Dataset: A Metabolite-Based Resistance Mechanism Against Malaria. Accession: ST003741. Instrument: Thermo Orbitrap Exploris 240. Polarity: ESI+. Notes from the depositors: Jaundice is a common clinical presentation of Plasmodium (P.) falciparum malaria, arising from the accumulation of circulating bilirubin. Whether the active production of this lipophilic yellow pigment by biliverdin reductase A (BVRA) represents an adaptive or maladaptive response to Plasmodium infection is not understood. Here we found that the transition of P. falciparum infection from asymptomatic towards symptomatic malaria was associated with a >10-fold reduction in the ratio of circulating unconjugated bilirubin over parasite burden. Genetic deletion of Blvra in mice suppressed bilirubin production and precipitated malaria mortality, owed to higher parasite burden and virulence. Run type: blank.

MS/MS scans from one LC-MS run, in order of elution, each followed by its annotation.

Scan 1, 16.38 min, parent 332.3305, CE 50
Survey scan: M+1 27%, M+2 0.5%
58.065: 40.1 (C3H8N+),
91.054: 100.0 (C7H7+),
149.820: 2.1,
154.171: 2.2,
165.835: 2.1,
240.269: 24.9 (C16H34N+ (loss of C7H8)),
332.330: 85.2 (C23H42N+ (precursor))
Result: Composition C23H42N+; not identified further.

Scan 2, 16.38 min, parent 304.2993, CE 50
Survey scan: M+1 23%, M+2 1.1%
58.065: 38.5 (C3H8N+),
91.054: 100.0 (C7H7+),
122.898: 3.9,
212.237: 21.3 (C14H30N+ (loss of C7H8)),
260.236: 3.6,
304.300: 65.2 (C21H38N+ (precursor))
Result: Composition C21H38N+; not identified further.

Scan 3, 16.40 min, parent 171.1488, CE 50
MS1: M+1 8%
44.030: 17.5,
46.065: 100.0 (C2H8N+ (loss of C7H11NO)),
55.054: 39.7 (C4H7+ (loss of C5H12N2O)),
72.044: 90.9 (C3H6NO+ (loss of C6H13N)),
83.086: 33.4 (C6H11+ (loss of C3H8N2O)),
89.071: 65.6 (C3H9N2O+ (loss of C6H10)),
171.149: 51.6 (C9H19N2O+ (precursor))
Result: C9H18N2O, seen as [M+H]+; assigned to 3-Cyclohexyl-1,1-dimethylurea, CN(C)C(=O)NC1CCCCC1. Class: Organic carbonic acids and derivatives.
Chance of each structure for C9H18N2O [M+H]+: 3-Cyclohexyl-1,1-dimethylurea, CN(C)C(=O)NC1CCCCC1 0.92; none of these 0.08

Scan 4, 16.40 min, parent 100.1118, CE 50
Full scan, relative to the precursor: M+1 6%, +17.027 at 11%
55.054: 24.4 (C4H7+ (loss of C2H7N)),
79.053: 6.4,
83.086: 8.4 (C6H11+ (loss of NH3)),
100.112: 100.0 (C6H14N+ (precursor))
Result: Composition C6H14N+; not identified further.

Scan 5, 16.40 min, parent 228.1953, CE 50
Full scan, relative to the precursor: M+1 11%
67.054: 100.0 (C5H7+ (loss of C8H19NO2)),
81.070: 64.5 (C6H9+ (loss of C7H17NO2)),
95.085: 64.1 (C7H11+ (loss of C6H15NO2))
Result: Composition C13H26NO2+; not identified further.

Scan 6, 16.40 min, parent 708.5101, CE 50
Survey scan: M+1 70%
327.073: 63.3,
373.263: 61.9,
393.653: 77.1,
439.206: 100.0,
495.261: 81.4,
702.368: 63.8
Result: Not annotated.

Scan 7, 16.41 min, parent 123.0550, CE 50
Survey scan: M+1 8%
76.094: 5.8,
80.049: 23.0 (C5H6N+ (loss of HNCO)),
96.044: 6.2 (C5H6NO+ (loss of HCN)),
121.046: 5.1,
123.055: 100.0 (C6H7N2O+ (precursor))
Result: C6H7N2O+; most likely C6H6N2O as [M+H]+. No structure assigned.
Chance of each structure for C6H6N2O [M+H]+: Nicotinamide, NC(=O)c1cccnc1 0.30; Isonicotinamide, NC(=O)c1ccncc1 0.27; none of these 0.43

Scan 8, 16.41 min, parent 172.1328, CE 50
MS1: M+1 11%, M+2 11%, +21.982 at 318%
43.912: 63.1,
67.055: 100.0 (C5H7+ (loss of C4H11NO2)),
109.102: 94.5 (C8H13+ (loss of CH5NO2)),
111.908: 73.5
Result: Composition C9H18NO2+; not identified further.

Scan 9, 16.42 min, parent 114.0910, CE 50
44.049: 100.0 (C2H6N+ (loss of C4H6O)),
44.956: 23.7,
58.065: 25.3 (C3H8N+ (loss of C3H4O)),
72.081: 46.3 (C4H10N+ (loss of C2H2O)),
82.997: 21.8,
99.128: 21.6,
114.091: 70.1 (C6H12NO+ (precursor))
Result: Composition C6H12NO+; not identified further.

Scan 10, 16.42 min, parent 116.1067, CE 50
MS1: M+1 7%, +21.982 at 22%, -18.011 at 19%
47.064: 16.3,
70.065: 100.0 (C4H8N+ (loss of C2H6O)),
72.081: 56.5 (C4H10N+ (loss of C2H4O))
Result: Composition C6H14NO+; not identified further.

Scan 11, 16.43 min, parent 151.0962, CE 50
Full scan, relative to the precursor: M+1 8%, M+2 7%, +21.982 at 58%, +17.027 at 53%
45.033: 100.0 (C2H5O+ (loss of C4H10O3)),
89.060: 28.5 (C4H9O2+ (loss of C2H6O2)),
94.953: 23.7,
110.009: 26.1
Result: C6H15O4+; most likely C6H14O4 as [M+H]+. No structure assigned.
Chance of each structure for C6H14O4 [M+H]+: Triethylene glycol, OCCOCCOCCO 0.30; none of these 0.70

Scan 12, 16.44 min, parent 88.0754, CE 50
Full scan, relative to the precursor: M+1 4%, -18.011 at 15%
43.018: 25.0 (C2H3O+ (loss of C2H7N)),
43.054: 10.5 (C3H7+ (loss of CH3NO)),
70.065: 62.5 (C4H8N+ (loss of H2O)),
88.076: 100.0 (C4H10NO+ (precursor))
Result: C4H10NO+; most likely C4H9NO as [M+H]+. No structure assigned.
Chance of each structure for C4H9NO [M+H]+: 3-aminobutan-2-one, CC(=O)C(C)N 0.19; none of these 0.81

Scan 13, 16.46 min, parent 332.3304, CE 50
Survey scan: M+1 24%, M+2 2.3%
58.065: 38.1 (C3H8N+),
91.054: 100.0 (C7H7+),
223.199: 2.0,
240.269: 25.1 (C16H34N+ (loss of C7H8)),
332.331: 86.6 (C23H42N+ (precursor))
Result: [M]+ of C23H42N: Benzyl-dimethyl-tetradecylammonium, CCCCCCCCCCCCCC[N+](C)(C)Cc1ccccc1, or an isomer much like it. Class: Benzene and substituted derivatives.
Chance of each structure for C23H42N [M]+: Benzyl-dimethyl-tetradecylammonium, CCCCCCCCCCCCCC[N+](C)(C)Cc1ccccc1 0.97; none of these 0.03

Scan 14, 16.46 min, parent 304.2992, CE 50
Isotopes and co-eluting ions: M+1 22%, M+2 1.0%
58.065: 37.3 (C3H8N+),
91.054: 100.0 (C7H7+),
209.943: 4.0,
212.237: 27.8 (C14H30N+ (loss of C7H8)),
304.299: 50.0 (C21H38N+ (precursor))
Result: [M]+ of C21H38N: Benzododecinium, CCCCCCCCCCCC[N+](C)(C)Cc1ccccc1, or an isomer much like it. Class: Benzene and substituted derivatives.
Chance of each structure for C21H38N [M]+: Benzododecinium, CCCCCCCCCCCC[N+](C)(C)Cc1ccccc1 0.97; none of these 0.03

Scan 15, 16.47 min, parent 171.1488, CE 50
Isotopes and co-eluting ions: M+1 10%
46.065: 100.0 (C2H8N+ (loss of C7H11NO)),
55.054: 20.5 (C4H7+ (loss of C5H12N2O)),
72.044: 92.2 (C3H6NO+ (loss of C6H13N)),
83.086: 25.7 (C6H11+ (loss of C3H8N2O)),
89.071: 67.9 (C3H9N2O+ (loss of C6H10)),
154.877: 18.7,
171.150: 35.8 (C9H19N2O+ (precursor))
Result: C9H18N2O, seen as [M+H]+; assigned to 3-Cyclohexyl-1,1-dimethylurea, CN(C)C(=O)NC1CCCCC1.
Chance of each structure for C9H18N2O [M+H]+: 3-Cyclohexyl-1,1-dimethylurea, CN(C)C(=O)NC1CCCCC1 0.92; none of these 0.08

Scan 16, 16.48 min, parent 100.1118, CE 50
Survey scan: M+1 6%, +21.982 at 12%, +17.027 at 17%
55.054: 15.4 (C4H7+ (loss of C2H7N)),
83.086: 9.6 (C6H11+ (loss of NH3)),
100.112: 100.0 (C6H14N+ (precursor))
Result: Composition C6H14N+; not identified further.

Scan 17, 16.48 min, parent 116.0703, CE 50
70.065: 100.0 (C4H8N+ pyrrolinium (proline/pyrrolidine immonium)),
72.081: 63.4 (C4H10N+ (loss of CO2)),
73.084: 24.5,
98.097: 23.6,
116.071: 31.1 (C5H10NO2+ (precursor))
Result: C5H9NO2, seen as [M+H]+; assigned to Proline, O=C(O)C1CCCN1.
Chance of each structure for C5H9NO2 [M+H]+: Proline, O=C(O)C1CCCN1 0.92; none of these 0.08

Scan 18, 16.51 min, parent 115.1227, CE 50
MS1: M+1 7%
55.054: 23.5 (C4H7+ (loss of C2H8N2)),
70.065: 6.8 (C4H8N+ (loss of C2H7N)),
72.081: 100.0 (C4H10N+ (loss of C2H5N)),
87.092: 7.1 (C4H11N2+ (loss of C2H4)),
110.112: 5.3
Result: C6H15N2+; most likely C6H14N2 as [M+H]+. No structure assigned.
Chance of each structure for C6H14N2 [M+H]+: 2,4,5-trimethylimidazolidine, CC1NC(C)C(C)N1 0.05; 2-methyl-1,3-diazepane, CC1NCCCCN1 0.04; N'-ethenylbutane-1,4-diamine, C=CNCCCCN 0.04; 2-(aziridin-1-yl)-2-methylpropan-1-amine, CC(C)(CN)N1CC1 0.03; none of these 0.84

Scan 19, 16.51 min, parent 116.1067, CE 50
70.065: 100.0 (C4H8N+ (loss of C2H6O)),
72.081: 52.1 (C4H10N+ (loss of C2H4O)),
73.084: 25.6,
75.041: 17.2,
98.096: 19.3 (C6H12N+ (loss of H2O))
Result: Composition C6H14NO+; not identified further.

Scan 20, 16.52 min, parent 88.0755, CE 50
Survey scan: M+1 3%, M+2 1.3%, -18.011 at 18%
43.018: 26.7 (C2H3O+ (loss of C2H7N)),
70.065: 58.4 (C4H8N+ (loss of H2O)),
71.049: 12.2 (C4H7O+ (loss of NH3)),
88.075: 100.0 (C4H10NO+ (precursor))
Result: C4H10NO+; most likely C4H9NO as [M+H]+. No structure assigned.
Chance of each structure for C4H9NO [M+H]+: 3-aminobutan-2-one, CC(=O)C(C)N 0.23; 4-iminobutan-2-ol, CC(O)CC=N 0.03; none of these 0.74

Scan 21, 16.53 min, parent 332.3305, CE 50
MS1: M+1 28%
58.065: 41.7 (C3H8N+),
64.001: 2.1,
91.054: 100.0 (C7H7+),
150.060: 2.0,
240.268: 24.9 (C16H34N+ (loss of C7H8)),
301.146: 2.2,
332.331: 71.1 (C23H42N+ (precursor))
Result: Composition C23H42N+; not identified further.

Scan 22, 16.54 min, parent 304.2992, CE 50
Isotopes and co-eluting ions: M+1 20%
58.065: 34.8 (C3H8N+),
91.054: 100.0 (C7H7+),
212.236: 23.1 (C14H30N+ (loss of C7H8)),
236.276: 4.1,
304.299: 60.6 (C21H38N+ (precursor))
Result: [M]+ of C21H38N: Benzododecinium, CCCCCCCCCCCC[N+](C)(C)Cc1ccccc1, or an isomer much like it.
Chance of each structure for C21H38N [M]+: Benzododecinium, CCCCCCCCCCCC[N+](C)(C)Cc1ccccc1 0.97; none of these 0.03

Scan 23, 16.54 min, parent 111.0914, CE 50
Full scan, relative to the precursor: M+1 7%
42.034: 1.7 (C2H4N+ (loss of C4H7N)),
47.998: 1.3,
59.950: 1.2,
70.065: 16.4 (C4H8N+ (loss of C2H3N)),
83.059: 1.3,
111.092: 100.0 (C6H11N2+ (precursor))
Result: Composition C6H11N2+; not identified further.

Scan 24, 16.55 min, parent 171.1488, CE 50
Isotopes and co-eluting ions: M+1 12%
46.065: 83.5 (C2H8N+ (loss of C7H11NO)),
55.054: 32.5 (C4H7+ (loss of C5H12N2O)),
55.984: 23.5,
72.045: 100.0 (C3H6NO+ (loss of C6H13N)),
83.086: 34.8 (C6H11+ (loss of C3H8N2O)),
89.071: 57.7 (C3H9N2O+ (loss of C6H10)),
106.075: 25.6,
138.905: 21.5,
171.150: 60.9 (C9H19N2O+ (precursor))
Result: C9H18N2O, seen as [M+H]+; assigned to 3-Cyclohexyl-1,1-dimethylurea, CN(C)C(=O)NC1CCCCC1. Class: Organic carbonic acids and derivatives.
Chance of each structure for C9H18N2O [M+H]+: 3-Cyclohexyl-1,1-dimethylurea, CN(C)C(=O)NC1CCCCC1 0.91; none of these 0.09

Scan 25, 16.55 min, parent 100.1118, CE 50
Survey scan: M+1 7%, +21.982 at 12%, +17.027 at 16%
52.948: 5.0,
55.054: 14.4 (C4H7+ (loss of C2H7N)),
83.086: 9.1 (C6H11+ (loss of NH3)),
100.112: 100.0 (C6H14N+ (precursor))
Result: Composition C6H14N+; not identified further.

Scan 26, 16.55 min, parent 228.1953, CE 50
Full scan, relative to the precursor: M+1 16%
55.054: 100.0 (C4H7+ (loss of C9H19NO2)),
95.085: 64.0 (C7H11+ (loss of C6H15NO2)),
109.101: 65.3 (C8H13+ (loss of C5H13NO2)),
133.837: 42.0
Result: Composition C13H26NO2+; not identified further.

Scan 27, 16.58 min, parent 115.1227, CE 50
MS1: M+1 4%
44.049: 7.0 (C2H6N+ (loss of C4H9N)),
55.054: 22.2 (C4H7+ (loss of C2H8N2)),
70.065: 10.2 (C4H8N+ (loss of C2H7N)),
72.081: 100.0 (C4H10N+ (loss of C2H5N)),
98.097: 7.6 (C6H12N+ (loss of NH3)),
108.116: 6.4,
113.050: 6.1,
115.123: 10.4 (C6H15N2+ (precursor))
Result: C6H15N2+; most likely C6H14N2 as [M+H]+. No structure assigned.
Chance of each structure for C6H14N2 [M+H]+: 2,4,5-trimethylimidazolidine, CC1NC(C)C(C)N1 0.05; 2-methyl-1,3-diazepane, CC1NCCCCN1 0.04; N'-ethenylbutane-1,4-diamine, C=CNCCCCN 0.04; 2-(aziridin-1-yl)-2-methylpropan-1-amine, CC(C)(CN)N1CC1 0.03; none of these 0.84

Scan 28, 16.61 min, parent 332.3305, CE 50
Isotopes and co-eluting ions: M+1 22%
58.065: 39.6 (C3H8N+),
85.994: 2.0,
91.054: 100.0 (C7H7+),
240.268: 21.7 (C16H34N+ (loss of C7H8)),
332.331: 72.9 (C23H42N+ (precursor))
Result: Composition C23H42N+; not identified further.

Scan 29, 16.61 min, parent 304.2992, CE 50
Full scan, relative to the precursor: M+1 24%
58.065: 33.7 (C3H8N+),
91.054: 100.0 (C7H7+),
212.238: 23.7 (C14H30N+ (loss of C7H8)),
273.307: 4.2,
304.300: 53.2 (C21H38N+ (precursor))
Result: [M]+ of C21H38N: Benzododecinium, CCCCCCCCCCCC[N+](C)(C)Cc1ccccc1, or an isomer much like it.
Chance of each structure for C21H38N [M]+: Benzododecinium, CCCCCCCCCCCC[N+](C)(C)Cc1ccccc1 0.97; none of these 0.03

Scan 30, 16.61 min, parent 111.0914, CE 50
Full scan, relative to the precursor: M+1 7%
42.034: 1.7 (C2H4N+ (loss of C4H7N)),
55.991: 1.5,
70.065: 19.1 (C4H8N+ (loss of C2H3N)),
111.092: 100.0 (C6H11N2+ (precursor))
Result: Composition C6H11N2+; not identified further.
